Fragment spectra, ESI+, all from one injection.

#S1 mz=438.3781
s, 20-100% at m/z 133.0857; 239.1489 [C10H23O6+]; 421.3519 [C23H49O6+ (loss of NH3)]; 433.1536; 438.3786 [C23H52NO6+ (precursor)].
m, 5-20% at m/z 89.0606; 177.1115; 377.0893.
w, 0-5% at m/z 321.0287.
Assignment: Ion C23H52NO6+, likely [M+NH4]+ of C23H48O6; structure open. Likely class: Organooxygen compounds. Confidence 0.98. tR 127 s.
Candidates for C23H48O6 [M+NH4]+, with the chance of each: 2-[2-[2-[2-(2-tridecoxyethoxy)ethoxy]ethoxy]ethoxy]ethanol, CCCCCCCCCCCCCOCCOCCOCCOCCOCCO: 16% | CCCCCCCCCCCC(C)OCCOCCOCCOCCOCCO (in silico): 6% | not listed: 78%

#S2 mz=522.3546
s, 20-100% at m/z 184.0728 [C5H15NO4P+]; 522.3524 [C26H53NO7P+ (precursor)].
m, 5-20% at m/z 104.1077 [C5H14NO+]; 504.3434 [C26H51NO6P+ (loss of H2O)]; 510.3538.
w, 0-5% at m/z 339.2887 [C21H39O3+]; 520.6858.
Assignment: lysophosphatidylcholine; LPC 18:1; C26H52NO7P; [M+H]+. tR 113 s.

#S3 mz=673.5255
s, 20-100% at m/z 184.0736 [C5H15NO4P+]; 621.3090; 673.5264 [C37H74N2O6P+ (precursor)].
w, 0-5% at m/z 360.3233; 509.1852; 565.2470; 638.3350.
Assignment: sphingomyelin; SM 32:2;O2; C37H73N2O6P; [M+H]+. tR 273 s.

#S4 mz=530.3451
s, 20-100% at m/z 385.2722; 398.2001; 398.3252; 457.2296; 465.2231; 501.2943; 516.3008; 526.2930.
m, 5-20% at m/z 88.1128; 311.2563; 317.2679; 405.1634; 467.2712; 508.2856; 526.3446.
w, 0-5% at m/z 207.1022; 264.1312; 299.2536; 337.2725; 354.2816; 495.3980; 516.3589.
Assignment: No annotation. tR 76 s.

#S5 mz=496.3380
s, 20-100% at m/z 184.0731 [C5H15NO4P+]; 478.3293 [C24H49NO6P+ (loss of H2O)]; 496.3383 [C24H51NO7P+ (precursor)].
m, 5-20% at m/z 104.1079 [C5H14NO+]; 313.2740 [C19H37O3+].
w, 0-5% at m/z 125.0000 [C2H6O4P+]; 494.7560.
Assignment: lysophosphatidylcholine; LPC 16:0; C24H50NO7P; [M+H]+. tR 97 s.

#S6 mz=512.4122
s, 20-100% at m/z 327.2024 [C14H31O8+]; 512.4165 [C26H58NO8+ (precursor)].
m, 5-20% at m/z 133.0859 [C6H13O3+]; 177.1118 [C8H17O4+]; 468.3880; 489.3178; 495.3898 [C26H55O8+ (loss of NH3)].
w, 0-5% at m/z 89.0604 [C4H9O2+]; 283.1748 [C12H27O7+].
Assignment: Ion C26H58NO8+, likely [M+NH4]+ of C26H54O8; structure open. Likely class: Organooxygen compounds. Confidence 0.96. tR 100 s.
Candidates for C26H54O8 [M+NH4]+, with the chance of each: Dodecylheptaglycol, CCCCCCCCCCCCOCCOCCOCCOCCOCCOCCOCCO: 18% | CCCCCCCCCCC(C)OCCOCCOCCOCCOCCOCCOCCO (in silico): 7% | CCCCCCCC(CCCC)OCCOCCOCCOCCOCCOCCOCCO: 6% | not listed: 69%

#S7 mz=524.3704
s, 20-100% at m/z 184.0729 [C5H15NO4P+]; 506.3593 [C26H53NO6P+ (loss of H2O)]; 524.3685 [C26H55NO7P+ (precursor)].
m, 5-20% at m/z 104.1077 [C5H14NO+].
w, 0-5% at m/z 124.9997 [C2H6O4P+]; 341.3044 [C21H41O3+]; 522.6950.
Assignment: lysophosphatidylcholine; LPC 18:0; C26H54NO7P; [M+H]+. tR 152 s.

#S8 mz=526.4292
s, 20-100% at m/z 327.2017 [C14H31O8+]; 526.4306 [C27H60NO8+ (precursor)].
m, 5-20% at m/z 133.0859; 177.1115; 509.4037 [C27H57O8+ (loss of NH3)].
w, 0-5% at m/z 89.0607.
Assignment: Ion C27H60NO8+, likely [M+NH4]+ of C27H56O8; structure open. Likely class: Organooxygen compounds. Confidence 0.92. tR 118 s.

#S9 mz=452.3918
s, 20-100% at m/z 239.1487 [C10H23O6+]; 435.3669 [C24H51O6+ (loss of NH3)]; 452.3938 [C24H54NO6+ (precursor)].
m, 5-20% at m/z 89.0605; 133.0855; 177.1115.
Assignment: Ion C24H54NO6+, likely [M+NH4]+ of C24H50O6; structure open. Likely class: Organooxygen compounds. Confidence 0.98. tR 155 s.
Candidates for C24H50O6 [M+NH4]+, with the chance of each: CCCCCCCCCCCCCCOCCOCCOCCOCCOCCO: 43% | CCCCCCCCCCCCC(C)OCCOCCOCCOCCOCCO (in silico): 5% | not listed: 52%

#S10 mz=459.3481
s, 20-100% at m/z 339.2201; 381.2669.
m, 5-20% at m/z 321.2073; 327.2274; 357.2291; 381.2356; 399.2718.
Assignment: Unassigned. tR 148 s.

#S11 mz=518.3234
s, 20-100% at m/z 184.0726 [C5H15NO4P+]; 518.3232 [C26H49NO7P+ (precursor)].
m, 5-20% at m/z 468.3075 [C22H47NO7P+ (loss of C4H2)]; 500.3107 [C26H47NO6P+ (loss of H2O)]; 502.3159.
w, 0-5% at m/z 104.1072 [C5H14NO+]; 124.9991 [C2H6O4P+]; 450.2974 [C22H45NO6P+ (loss of C4H4O)]; 457.2608; 501.2143.
Assignment: Lipid: LPC 18:3 (C26H48NO7P, [M+H]+). tR 66 s.

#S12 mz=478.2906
s, 20-100% at m/z 133.0634; 159.0191; 337.2721 [C21H37O3+]; 371.1987; 425.3436; 478.2926 [C23H45NO7P+ (precursor)].
m, 5-20% at m/z 62.0619; 133.0976; 135.0792; 141.0913 [C8H13O2+]; 215.0813; 249.1081; 275.1396 [C13H24O4P+]; 291.1583; 371.2822; 460.2686.
Assignment: Fragments are those of a lysophosphatidylethanolamine. Mass fits LPE 18:2, C23H44NO7P, as [M+H]+. tR 78 s.

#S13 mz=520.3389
s, 20-100% at m/z 184.0728 [C5H15NO4P+]; 502.3284 [C26H49NO6P+ (loss of H2O)]; 520.3375 [C26H51NO7P+ (precursor)].
m, 5-20% at m/z 104.1077 [C5H14NO+].
w, 0-5% at m/z 86.0977; 125.0000 [C2H6O4P+]; 337.2735 [C21H37O3+]; 424.3416 [C25H46NO4+ (loss of CH5O3P)]; 518.6785.
Assignment: [M+H]+ of LPC 18:2, C26H50NO7P (rule-based lipid annotation). tR 80 s.

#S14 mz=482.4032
s, 20-100% at m/z 283.1744 [C12H27O7+]; 482.4019 [C25H56NO7+ (precursor)].
m, 5-20% at m/z 89.0600; 133.0850; 177.1110; 465.3767 [C25H53O7+ (loss of NH3)].
w, 0-5% at m/z 409.3307.
Assignment: Ion C25H56NO7+, likely [M+NH4]+ of C25H52O7; structure open. Likely class: Organooxygen compounds. Confidence 0.93. tR 120 s.
Candidates for C25H52O7 [M+NH4]+, with the chance of each: CCCCCCCCCCCCCOCCOCCOCCOCCOCCOCCO: 22% | CCCCCCCCCCCC(C)OCCOCCOCCOCCOCCOCCO (in silico): 10% | not listed: 68%

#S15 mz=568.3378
s, 20-100% at m/z 184.0728 [C5H15NO4P+]; 520.3390; 568.3394 [C30H51NO7P+ (precursor)].
m, 5-20% at m/z 550.3292 [C30H49NO6P+ (loss of H2O)].
w, 0-5% at m/z 502.3279 [C26H49NO6P+ (loss of C4H2O)].
Assignment: Lipid: LPC 22:6 (C30H50NO7P, [M+H]+). tR 71 s.

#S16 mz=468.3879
s, 20-100% at m/z 283.1754 [C12H27O7+]; 451.3624 [C24H51O7+ (loss of NH3)]; 468.3897 [C24H54NO7+ (precursor)].
m, 5-20% at m/z 89.0602; 133.0858; 177.1115.
Assignment: Ion C24H54NO7+, likely [M+NH4]+ of C24H50O7; structure open. Likely class: Organooxygen compounds. Confidence 0.98. tR 99 s.
Candidates for C24H50O7 [M+NH4]+, with the chance of each: Hexaethylene glycol monododecyl ether, CCCCCCCCCCCCOCCOCCOCCOCCOCCOCCO: 45% | CCCCCCCCCCC(C)OCCOCCOCCOCCOCCOCCO (in silico): 4% | CCCCCCCC(CCCC)OCCOCCOCCOCCOCCOCCO: 3% | not listed: 48%

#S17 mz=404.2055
s, 20-100% at m/z 105.0706 [C8H9+]; 121.0648 [C8H9O+]; 387.1801 [C22H27O6+ (loss of NH3)].
m, 5-20% at m/z 147.0652 [C6H11O4+]; 267.1220 [C14H19O5+]; 404.2063 [C22H30NO6+ (precursor)].
w, 0-5% at m/z 129.0544 [C6H9O3+]; 347.1819.
Assignment: Ion C22H30NO6+, likely [M+NH4]+ of C22H26O6; structure open. Confidence 0.99. tR 30 s.
Candidates for C22H26O6 [M+NH4]+, with the chance of each: Cc1ccc(C2OC3COC(c4ccc(C)cc4)OC3C(C(O)CO)O2)cc1: 47% | Cc1cccc(C2OC3COC(c4cccc(C)c4)OC3C(C(O)CO)O2)c1: 6% | Cc1ccccc1C1OC2COC(c3ccccc3C)OC2C(C(O)CO)O1: 5% | Cc1ccc(C2OCC(C3OC(c4ccc(C)cc4)OC3C(O)CO)O2)cc1: 4% | not listed: 38%

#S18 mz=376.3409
s, 20-100% at m/z 267.2672 [C18H35O+]; 298.3094 [C19H40NO+ (loss of C2H6O3)]; 341.3044 [C21H41O3+ (loss of H2O + NH3)]; 359.3148 [C21H43O4+ (loss of NH3)].
m, 5-20% at m/z 57.0722; 376.3371 [C21H46NO4+ (precursor)].
w, 0-5% at m/z 285.2802 [C18H37O2+ (loss of C3H9NO2)]; 341.0966.
Assignment: Composition C21H46NO4+; not identified further. Likely class: Glycerolipids. Confidence 1.00. tR 226 s.

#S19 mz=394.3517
s, 20-100% at m/z 195.1225 [C8H19O5+]; 355.2795; 377.3251 [C21H45O5+ (loss of NH3)].
m, 5-20% at m/z 89.0604; 133.0854; 313.2044; 331.2153; 394.3509 [C21H48NO5+ (precursor)].
w, 0-5% at m/z 177.1111.
Assignment: Ion C21H48NO5+, likely [M+NH4]+ of C21H44O5; structure open. Likely class: Organooxygen compounds. Confidence 0.93. tR 132 s.
Candidates for C21H44O5 [M+NH4]+, with the chance of each: 2-[2-[2-(2-tridecoxyethoxy)ethoxy]ethoxy]ethanol, CCCCCCCCCCCCCOCCOCCOCCOCCO: 26% | 2-[2-[2-[2-(11-methyldodecoxy)ethoxy]ethoxy]ethoxy]ethanol, CC(C)CCCCCCCCCCOCCOCCOCCOCCO: 3% | not listed: 71%

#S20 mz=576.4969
s, 20-100% at m/z 279.2310 [C18H31O2+]; 559.4695 [C36H63O4+ (loss of NH3)]; 576.4955 [C36H66NO4+ (precursor)].
m, 5-20% at m/z 523.4502 [C36H59O2+ (loss of 2 H2O + NH3)]; 541.4609 [C36H61O3+ (loss of H2O + NH3)].
Assignment: Ion C36H66NO4+, likely [M+NH4]+ of C36H62O4; structure open. Likely class: Fatty Acyls. Confidence 0.98. tR 238 s.

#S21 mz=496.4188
s, 20-100% at m/z 283.1750 [C12H27O7+]; 496.4196 [C26H58NO7+ (precursor)].
m, 5-20% at m/z 133.0854; 177.1111; 479.3915 [C26H55O7+ (loss of NH3)].
w, 0-5% at m/z 89.0608; 184.0726.
Assignment: Ion C26H58NO7+, likely [M+NH4]+ of C26H54O7; structure open. Likely class: Organooxygen compounds. Confidence 0.99. tR 146 s.
Candidates for C26H54O7 [M+NH4]+, with the chance of each: 3,6,9,12,15,18-Hexaoxadotriacontan-1-ol, CCCCCCCCCCCCCCOCCOCCOCCOCCOCCOCCO: 30% | CCCCCCCCCCCCC(C)OCCOCCOCCOCCOCCOCCO (in silico): 7% | not listed: 63%

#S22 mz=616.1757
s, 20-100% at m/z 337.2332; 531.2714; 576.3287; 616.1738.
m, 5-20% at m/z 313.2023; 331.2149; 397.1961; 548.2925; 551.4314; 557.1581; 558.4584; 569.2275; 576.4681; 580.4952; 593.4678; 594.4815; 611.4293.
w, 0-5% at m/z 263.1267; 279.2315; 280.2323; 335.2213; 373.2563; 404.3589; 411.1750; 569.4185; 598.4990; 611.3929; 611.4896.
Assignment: No annotation. tR 136 s.

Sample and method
Sample origin: Homo sapiens
Material: plasma
Project: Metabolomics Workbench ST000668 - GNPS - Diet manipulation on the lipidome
